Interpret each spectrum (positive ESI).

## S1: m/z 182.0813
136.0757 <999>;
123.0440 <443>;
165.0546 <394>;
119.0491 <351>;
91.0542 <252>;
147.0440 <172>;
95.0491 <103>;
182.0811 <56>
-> Neutral formula C9H11NO3 ([M+H]+); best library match Tyrosine, SMILES NC(Cc1ccc(O)cc1)C(=O)O. Class: Organic acids and derivatives / Carboxylic acids and derivatives. tR 84 s.
Annotated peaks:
  91.0542 C7H7+ (C2H5NO3 lost)
  95.0491 C6H7O+ (C3H5NO2 lost)
  119.0491 C8H7O+ (CH5NO2 lost)
  123.0440 C7H7O2+ (C2H5NO lost)
  136.0757 C8H10NO+ (CH2O2 lost)
  147.0440 C9H7O2+ (H2O + NH3 lost)
  165.0546 C9H9O3+ (NH3 lost)
  182.0811 C9H12NO3+ precursor

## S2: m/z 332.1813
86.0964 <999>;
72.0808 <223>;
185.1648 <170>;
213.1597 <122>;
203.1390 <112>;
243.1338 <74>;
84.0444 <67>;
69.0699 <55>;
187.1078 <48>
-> Level 3: related to the [M+H]+ ion of gamma-Glutamyl-2-aminobutyric acid, CCC(NC(=O)CCC(N)C(=O)O)C(=O)O, with +C5H9NO (+99.0684 Da). That gives C14H25N3O6 ([M+H]+). The link is tentative. tR 83 s.
Annotated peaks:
  69.0699 C5H9+
  72.0808 C4H10N+
  84.0444 C4H6NO+
  86.0964 C5H12N+
  185.1648 C10H21N2O+
  187.1078 C8H15N2O3+

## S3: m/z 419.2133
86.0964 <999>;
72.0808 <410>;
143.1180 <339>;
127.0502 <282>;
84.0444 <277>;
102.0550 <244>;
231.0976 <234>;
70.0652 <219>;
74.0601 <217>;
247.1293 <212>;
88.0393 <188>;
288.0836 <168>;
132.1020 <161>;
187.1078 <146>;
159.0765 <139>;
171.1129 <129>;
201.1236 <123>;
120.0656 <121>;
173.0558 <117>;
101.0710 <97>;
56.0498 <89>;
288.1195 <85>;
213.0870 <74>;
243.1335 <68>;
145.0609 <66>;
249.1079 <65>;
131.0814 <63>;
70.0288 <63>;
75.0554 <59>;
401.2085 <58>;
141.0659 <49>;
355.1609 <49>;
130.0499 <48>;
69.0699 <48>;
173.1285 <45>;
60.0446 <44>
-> C17H31N4O8+; most likely C17H30N4O8 as [M+H]+. No structure assigned. tR 85 s.
Annotated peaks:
  56.0498 C3H6N+
  60.0446 C2H6NO+
  69.0699 C5H9+
  70.0288 C3H4NO+
  70.0652 C4H8N+
  72.0808 C4H10N+
  74.0601 C3H8NO+
  75.0554 C2H7N2O+
  84.0444 C4H6NO+
  86.0964 C5H12N+
  88.0393 C3H6NO2+
  101.0710 C4H9N2O+
  102.0550 C4H8NO2+
  120.0656 C4H10NO3+
  127.0502 C5H7N2O2+
  130.0499 C5H8NO3+
  131.0814 C5H11N2O2+
  132.1020 C6H14NO2+
  141.0659 C6H9N2O2+
  143.1180 C7H15N2O+
  145.0609 C5H9N2O3+
  159.0765 C6H11N2O3+
  171.1129 C8H15N2O2+
  173.0558 C6H9N2O4+
  173.1285 C8H17N2O2+
  187.1078 C8H15N2O3+
  201.1236 C9H17N2O3+
  213.0870 C9H13N2O4+
  231.0976 C9H15N2O5+
  243.1335 C11H19N2O4+
  247.1293 C10H19N2O5+
  249.1079 C9H17N2O6+
  288.1195 C11H18N3O6+
  355.1609 C15H23N4O6+ (C2H8O2 lost)

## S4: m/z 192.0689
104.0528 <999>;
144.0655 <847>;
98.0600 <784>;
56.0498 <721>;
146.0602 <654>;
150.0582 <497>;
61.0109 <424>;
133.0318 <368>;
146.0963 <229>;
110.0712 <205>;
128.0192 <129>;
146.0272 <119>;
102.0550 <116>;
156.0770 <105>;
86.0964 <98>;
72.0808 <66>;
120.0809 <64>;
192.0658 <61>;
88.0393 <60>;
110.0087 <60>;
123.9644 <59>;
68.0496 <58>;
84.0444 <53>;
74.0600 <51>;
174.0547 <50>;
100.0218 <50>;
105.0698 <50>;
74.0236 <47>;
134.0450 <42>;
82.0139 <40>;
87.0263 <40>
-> C7H13NO3S, seen as [M+H]+. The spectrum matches N-acetyl-dl-methionine, CSCCC(NC(C)=O)C(=O)O (MSI level 2). tR 82 s.
Annotated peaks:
  56.0498 C3H6N+
  61.0109 C2H5S+
  68.0496 C4H6N+
  72.0808 C4H10N+
  74.0236 C2H4NO2+
  74.0600 C3H8NO+
  86.0964 C5H12N+
  88.0393 C3H6NO2+
  98.0600 C5H8NO+ (C2H6O2S lost)
  100.0218 C4H6NS+ (C3H8O3 lost)
  102.0550 C4H8NO2+ (C3H6OS lost)
  104.0528 C4H10NS+ (C3H4O3 lost)
  133.0318 C5H9O2S+ (C2H5NO lost)
  144.0655 C6H10NO3+ (CH4S lost)
  146.0272 C5H8NO2S+ (C2H6O lost)
  150.0582 C5H12NO2S+ (C2H2O lost)

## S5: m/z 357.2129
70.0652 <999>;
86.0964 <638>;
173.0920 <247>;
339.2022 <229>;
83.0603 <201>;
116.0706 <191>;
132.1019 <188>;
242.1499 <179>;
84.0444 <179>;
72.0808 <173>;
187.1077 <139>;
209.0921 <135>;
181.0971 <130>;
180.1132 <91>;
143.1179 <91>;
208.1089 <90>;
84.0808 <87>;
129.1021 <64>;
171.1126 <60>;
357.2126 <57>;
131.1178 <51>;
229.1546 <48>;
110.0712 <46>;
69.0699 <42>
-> C16H29N4O5+; most likely C16H28N4O5 as [M+H]+. No structure assigned. tR 81 s.
Annotated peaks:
  69.0699 C5H9+
  70.0652 C4H8N+
  72.0808 C4H10N+
  83.0603 C4H7N2+
  84.0444 C4H6NO+
  84.0808 C5H10N+
  86.0964 C5H12N+
  110.0712 C5H8N3+
  116.0706 C5H10NO2+
  129.1021 C6H13N2O+
  131.1178 C6H15N2O+
  132.1019 C6H14NO2+
  143.1179 C7H15N2O+
  171.1126 C8H15N2O2+
  173.0920 C7H13N2O3+
  180.1132 C9H14N3O+
  181.0971 C9H13N2O2+
  187.1077 C8H15N2O3+
  208.1089 C10H14N3O2+
  209.0921 C10H13N2O3+
  229.1546 C11H21N2O3+
  242.1499 C11H20N3O3+
  339.2022 C16H27N4O4+ (H2O lost)
  357.2126 C16H29N4O5+ precursor
Chance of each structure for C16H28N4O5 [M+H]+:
  Gln-Pro-Ile, CCC(C)C(NC(=O)C1CCCN1C(=O)C(N)CCC(N)=O)C(=O)O (11%)
  Gln-Ile-Pro, CCC(C)C(NC(=O)C(N)CCC(N)=O)C(=O)N1CCCC1C(=O)O (6%)
  something else (83%)

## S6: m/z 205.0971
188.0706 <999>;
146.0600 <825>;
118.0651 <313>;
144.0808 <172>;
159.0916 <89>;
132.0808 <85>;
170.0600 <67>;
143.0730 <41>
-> [M+H]+, C11H12N2O2, c1ccc2[nH]cc(CC(N)C(=O)O)c2c1, Tryptophan [level 2] The spectrum does not separate it from O=C(O)CNCc1c[nH]c2ccccc12. Class: Organoheterocyclic compounds / Indoles and derivatives. tR 83 s.
Annotated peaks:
  118.0651 C8H8N+ (C3H5NO2 lost)
  132.0808 C9H10N+ (C2H3NO2 lost)
  144.0808 C10H10N+ (CH3NO2 lost)
  146.0600 C9H8NO+ (C2H5NO lost)
  159.0916 C10H11N2+ (CH2O2 lost)
  170.0600 C11H8NO+ (H2O + NH3 lost)
  188.0706 C11H10NO2+ (NH3 lost)

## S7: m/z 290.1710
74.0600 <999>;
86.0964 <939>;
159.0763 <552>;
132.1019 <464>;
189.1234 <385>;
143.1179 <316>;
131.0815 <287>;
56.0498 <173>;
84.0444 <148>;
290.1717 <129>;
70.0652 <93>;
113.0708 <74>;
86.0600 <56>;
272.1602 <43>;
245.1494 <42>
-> C12H24N3O5+; most likely C12H23N3O5 as [M+H]+. No structure assigned. tR 85 s.
Annotated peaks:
  56.0498 C3H6N+
  70.0652 C4H8N+
  74.0600 C3H8NO+
  84.0444 C4H6NO+
  86.0600 C4H8NO+
  86.0964 C5H12N+
  113.0708 C5H9N2O+
  131.0815 C5H11N2O2+
  132.1019 C6H14NO2+
  143.1179 C7H15N2O+
  159.0763 C6H11N2O3+
  189.1234 C8H17N2O3+
  245.1494 C11H21N2O4+ (CH3NO lost)
  272.1602 C12H22N3O4+ (H2O lost)
  290.1717 C12H24N3O5+ precursor
Chance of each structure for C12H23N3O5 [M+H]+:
  Thr-Gly-Leu, CC(C)CC(NC(=O)CNC(=O)C(N)C(C)O)C(=O)O (29%)
  Thr-Gly-Ile, CCC(C)C(NC(=O)CNC(=O)C(N)C(C)O)C(=O)O (13%)
  something else (58%)

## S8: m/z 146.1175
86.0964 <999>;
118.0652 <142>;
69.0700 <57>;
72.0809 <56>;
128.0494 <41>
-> Composition C7H16NO2+; not identified further. Likely class: Carboxylic acids and derivatives. tR 86 s.
Annotated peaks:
  69.0700 C5H9+ (C2H7NO2 lost)
  72.0809 C4H10N+ (C3H6O2 lost)
  86.0964 C5H12N+ (C2H4O2 lost)

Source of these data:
Source: Mus musculus
Mass spectrometer: Q Exactive
This injection: treatment: Trypanosoma cruzi infection; time: 89 days post infection; material: small intestine contents; method: C8 reverse phase, positive mode, Q Exactive ddMS2
Title: Mice GIMap Small-Intestine Positive
